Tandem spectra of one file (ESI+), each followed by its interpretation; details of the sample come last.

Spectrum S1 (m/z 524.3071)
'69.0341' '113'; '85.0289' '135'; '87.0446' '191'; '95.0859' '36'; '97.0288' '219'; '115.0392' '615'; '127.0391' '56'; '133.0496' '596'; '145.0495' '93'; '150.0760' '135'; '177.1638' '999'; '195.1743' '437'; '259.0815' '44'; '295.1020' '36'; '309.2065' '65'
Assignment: C24H42O11, [M+NH4]+, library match (level 2). SMILES CC(O)C=CC1C(C)CC(OC2OC(COC3OCC(O)(CO)C3O)C(O)C(O)C2O)CC1(C)C No standard was run, so an isomer is possible. Eluted at 4.7 min.
Assigned peaks: m/z 295.1020 C11H19O9+; m/z 259.0815 C11H15O7+; m/z 195.1743 C13H23O+; m/z 177.1638 C13H21+; m/z 150.0760 C5H12NO4+; m/z 145.0495 C6H9O4+; m/z 133.0496 C5H9O4+; m/z 127.0391 C6H7O3+; m/z 115.0392 C5H7O3+; m/z 97.0288 C5H5O2+; m/z 87.0446 C4H7O2+; m/z 85.0289 C4H5O2+

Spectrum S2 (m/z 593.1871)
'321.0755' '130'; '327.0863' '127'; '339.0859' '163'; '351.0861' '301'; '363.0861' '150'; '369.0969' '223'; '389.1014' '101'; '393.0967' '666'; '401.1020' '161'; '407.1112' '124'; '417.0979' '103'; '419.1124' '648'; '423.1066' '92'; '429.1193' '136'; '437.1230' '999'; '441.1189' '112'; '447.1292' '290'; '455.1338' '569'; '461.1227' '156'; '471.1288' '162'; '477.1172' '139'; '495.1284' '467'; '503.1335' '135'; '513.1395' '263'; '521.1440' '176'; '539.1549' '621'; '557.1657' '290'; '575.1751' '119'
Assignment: Level 3: related to the [M+H]+ ion of a known compound, COc1ccc(-c2cc(=O)c3c(O)c(C4OCC(O)C(O)C4O)c(O)c(C4OC(CO)C(O)C(O)C4O)c3o2)cc1, with +CH2 (+14.0157 Da). That gives C28H32O14 ([M+H]+). Probably one more CH2 (methylated form or homolog); the site is not known. Treat the relationship as a lead only. Eluted at 4.8 min.
Assigned peaks: m/z 557.1657 C28H29O12+ (2 H2O lost); m/z 539.1549 C28H27O11+ (3 H2O lost); m/z 521.1440 C28H25O10+ (H8O4 lost); m/z 513.1395 C26H25O11+ (C2H8O3 lost); m/z 503.1335 C28H23O9+ (H10O5 lost); m/z 495.1284 C26H23O10+ (C2H10O4 lost); m/z 477.1172 C26H21O9+ (C2H12O5 lost); m/z 461.1227 C26H21O8+ (C2H12O6 lost); m/z 455.1338 C24H23O9+ (C4H10O5 lost); m/z 441.1189 C23H21O9+ (C5H12O5 lost); m/z 369.0969 C20H17O7+; m/z 351.0861 C20H15O6+; m/z 339.0859 C19H15O6+; m/z 327.0863 C18H15O6+; m/z 321.0755 C19H13O5+

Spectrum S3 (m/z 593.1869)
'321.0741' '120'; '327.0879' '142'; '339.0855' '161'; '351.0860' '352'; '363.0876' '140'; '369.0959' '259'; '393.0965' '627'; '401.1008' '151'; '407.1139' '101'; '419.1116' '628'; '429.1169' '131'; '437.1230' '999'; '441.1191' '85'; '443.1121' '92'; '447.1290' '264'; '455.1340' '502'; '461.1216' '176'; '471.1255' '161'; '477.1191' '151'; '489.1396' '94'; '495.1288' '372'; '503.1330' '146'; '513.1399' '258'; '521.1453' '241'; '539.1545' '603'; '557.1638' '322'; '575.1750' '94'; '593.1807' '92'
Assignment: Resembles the [M+H]+ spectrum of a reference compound (COc1ccc(-c2cc(=O)c3c(O)c(C4OCC(O)C(O)C4O)c(O)c(C4OC(CO)C(O)C(O)C4O)c3o2)cc1, m/z 579.1708); the precursor differs by +CH2. Formula C28H32O14, [M+H]+. Reads as one more CH2 (methylated form or homolog). The link is tentative. Eluted at 4.8 min.
Assigned peaks: m/z 593.1807 C28H33O14+ (precursor); m/z 557.1638 C28H29O12+ (2 H2O lost); m/z 539.1545 C28H27O11+ (3 H2O lost); m/z 521.1453 C28H25O10+ (H8O4 lost); m/z 503.1330 C28H23O9+ (H10O5 lost); m/z 495.1288 C26H23O10+ (C2H10O4 lost); m/z 477.1191 C26H21O9+ (C2H12O5 lost); m/z 461.1216 C26H21O8+ (C2H12O6 lost); m/z 455.1340 C24H23O9+ (C4H10O5 lost); m/z 443.1121 C26H19O7+ (C2H14O7 lost); m/z 441.1191 C23H21O9+ (C5H12O5 lost); m/z 369.0959 C20H17O7+; m/z 351.0860 C20H15O6+; m/z 339.0855 C19H15O6+; m/z 327.0879 C18H15O6+

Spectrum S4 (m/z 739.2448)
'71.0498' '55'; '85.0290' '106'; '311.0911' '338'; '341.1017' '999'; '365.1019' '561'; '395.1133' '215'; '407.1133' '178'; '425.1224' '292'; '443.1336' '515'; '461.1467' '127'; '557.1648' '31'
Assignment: Ion C34H43O18+, likely [M+H]+ of C34H42O18; structure open. Class: Flavonoids. Eluted at 4.7 min.
Assigned peaks: m/z 443.1336 C23H23O9+; m/z 425.1224 C23H21O8+; m/z 407.1133 C23H19O7+; m/z 395.1133 C22H19O7+; m/z 365.1019 C21H17O6+; m/z 341.1017 C19H17O6+; m/z 311.0911 C18H15O5+; m/z 85.0290 C4H5O2+; m/z 71.0498 C4H7O+

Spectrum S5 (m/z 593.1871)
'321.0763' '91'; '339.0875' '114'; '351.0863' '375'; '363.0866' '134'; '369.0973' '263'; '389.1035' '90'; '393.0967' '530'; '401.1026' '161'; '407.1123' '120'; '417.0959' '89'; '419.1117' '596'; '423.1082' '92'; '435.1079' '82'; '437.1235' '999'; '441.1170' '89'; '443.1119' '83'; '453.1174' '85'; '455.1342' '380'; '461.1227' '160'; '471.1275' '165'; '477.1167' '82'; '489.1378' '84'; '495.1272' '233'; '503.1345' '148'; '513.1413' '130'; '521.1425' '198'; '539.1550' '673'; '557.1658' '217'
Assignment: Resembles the [M+H]+ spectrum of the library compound (COc1ccc(-c2cc(=O)c3c(O)c(C4OCC(O)C(O)C4O)c(O)c(C4OC(CO)C(O)C(O)C4O)c3o2)cc1, m/z 579.1708); the precursor differs by +CH2. Ion C28H33O14+, neutral C28H32O14. Probably one more CH2 (methylated form or homolog); the site is not known. The link is tentative. Eluted at 4.7 min.
Assigned peaks: m/z 557.1658 C28H29O12+ (2 H2O lost); m/z 539.1550 C28H27O11+ (3 H2O lost); m/z 521.1425 C28H25O10+ (H8O4 lost); m/z 503.1345 C28H23O9+ (H10O5 lost); m/z 495.1272 C26H23O10+ (C2H10O4 lost); m/z 477.1167 C26H21O9+ (C2H12O5 lost); m/z 461.1227 C26H21O8+ (C2H12O6 lost); m/z 455.1342 C24H23O9+ (C4H10O5 lost); m/z 443.1119 C26H19O7+ (C2H14O7 lost); m/z 441.1170 C23H21O9+ (C5H12O5 lost); m/z 369.0973 C20H17O7+; m/z 351.0863 C20H15O6+; m/z 339.0875 C19H15O6+; m/z 321.0763 C19H13O5+

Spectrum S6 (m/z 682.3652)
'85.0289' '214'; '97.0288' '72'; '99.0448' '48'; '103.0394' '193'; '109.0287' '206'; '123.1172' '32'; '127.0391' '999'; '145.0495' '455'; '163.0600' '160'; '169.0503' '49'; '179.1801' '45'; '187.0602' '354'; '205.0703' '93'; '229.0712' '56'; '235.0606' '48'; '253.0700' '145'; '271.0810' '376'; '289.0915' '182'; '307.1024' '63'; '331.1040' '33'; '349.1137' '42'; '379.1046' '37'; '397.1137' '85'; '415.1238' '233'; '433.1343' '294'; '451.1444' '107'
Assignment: Ion C31H56NO15+, likely [M+NH4]+ of C31H52O15; structure open. Eluted at 4.7 min.
Assigned peaks: m/z 451.1444 C18H27O13+; m/z 349.1137 C14H21O10+; m/z 307.1024 C12H19O9+; m/z 289.0915 C12H17O8+; m/z 271.0810 C12H15O7+; m/z 253.0700 C12H13O6+; m/z 235.0606 C12H11O5+; m/z 229.0712 C10H13O6+; m/z 205.0703 C8H13O6+; m/z 187.0602 C8H11O5+; m/z 179.1801 C13H23+; m/z 169.0503 C8H9O4+; m/z 163.0600 C6H11O5+; m/z 145.0495 C6H9O4+; m/z 127.0391 C6H7O3+; m/z 109.0287 C6H5O2+; m/z 103.0394 C4H7O3+; m/z 99.0448 C5H7O2+; m/z 97.0288 C5H5O2+; m/z 85.0289 C4H5O2+

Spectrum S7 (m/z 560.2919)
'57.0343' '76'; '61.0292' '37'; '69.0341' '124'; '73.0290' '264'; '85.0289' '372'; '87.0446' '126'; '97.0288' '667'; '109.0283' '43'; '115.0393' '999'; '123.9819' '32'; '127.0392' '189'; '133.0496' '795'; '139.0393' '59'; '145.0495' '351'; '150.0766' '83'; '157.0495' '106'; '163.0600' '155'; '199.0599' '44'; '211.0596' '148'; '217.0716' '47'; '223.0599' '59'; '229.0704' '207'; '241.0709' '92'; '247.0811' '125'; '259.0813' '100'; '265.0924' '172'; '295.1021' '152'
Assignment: Ion C23H46NO14+, likely [M+NH4]+ of C23H42O14; structure open. Eluted at 4.7 min.
Assigned peaks: m/z 295.1021 C11H19O9+; m/z 265.0924 C10H17O8+; m/z 259.0813 C11H15O7+; m/z 247.0811 C10H15O7+; m/z 241.0709 C11H13O6+; m/z 229.0704 C10H13O6+; m/z 223.0599 C11H11O5+; m/z 217.0716 C9H13O6+; m/z 211.0596 C10H11O5+; m/z 199.0599 C9H11O5+; m/z 163.0600 C6H11O5+; m/z 157.0495 C7H9O4+; m/z 150.0766 C5H12NO4+; m/z 145.0495 C6H9O4+; m/z 139.0393 C7H7O3+; m/z 133.0496 C5H9O4+; m/z 127.0392 C6H7O3+; m/z 115.0393 C5H7O3+; m/z 109.0283 C6H5O2+; m/z 97.0288 C5H5O2+; m/z 87.0446 C4H7O2+; m/z 85.0289 C4H5O2+; m/z 73.0290 C3H5O2+; m/z 69.0341 C4H5O+; m/z 57.0343 C3H5O+

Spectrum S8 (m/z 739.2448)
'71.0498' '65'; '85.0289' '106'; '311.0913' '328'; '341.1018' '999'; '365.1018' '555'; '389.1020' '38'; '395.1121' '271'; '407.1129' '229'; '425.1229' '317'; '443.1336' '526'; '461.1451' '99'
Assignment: Level 3: related to the [M+H]+ ion of embinin, COc1ccc(-c2cc(=O)c3c(O)c(C4OC(CO)C(O)C(O)C4OC4OC(C)C(O)C(O)C4O)c(OC)cc3o2)cc1, with +C5H8O4 (+132.0423 Da). That gives C34H42O18 ([M+H]+). Eluted at 4.7 min.
Assigned peaks: m/z 443.1336 C23H23O9+; m/z 425.1229 C23H21O8+; m/z 407.1129 C23H19O7+; m/z 395.1121 C22H19O7+; m/z 389.1020 C23H17O6+; m/z 365.1018 C21H17O6+; m/z 341.1018 C19H17O6+; m/z 311.0913 C18H15O5+; m/z 85.0289 C4H5O2+; m/z 71.0498 C4H7O+

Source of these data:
Source: Anthurium andraeanum
Mass spectrometer: Orbitrap Fusion
Study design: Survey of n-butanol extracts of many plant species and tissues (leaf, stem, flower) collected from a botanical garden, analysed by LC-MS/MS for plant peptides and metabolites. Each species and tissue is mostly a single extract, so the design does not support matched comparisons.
Material: leaf
Setting: botanical garden, adult live plants
Data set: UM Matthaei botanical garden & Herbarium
Tags: Plant peptides
Accession: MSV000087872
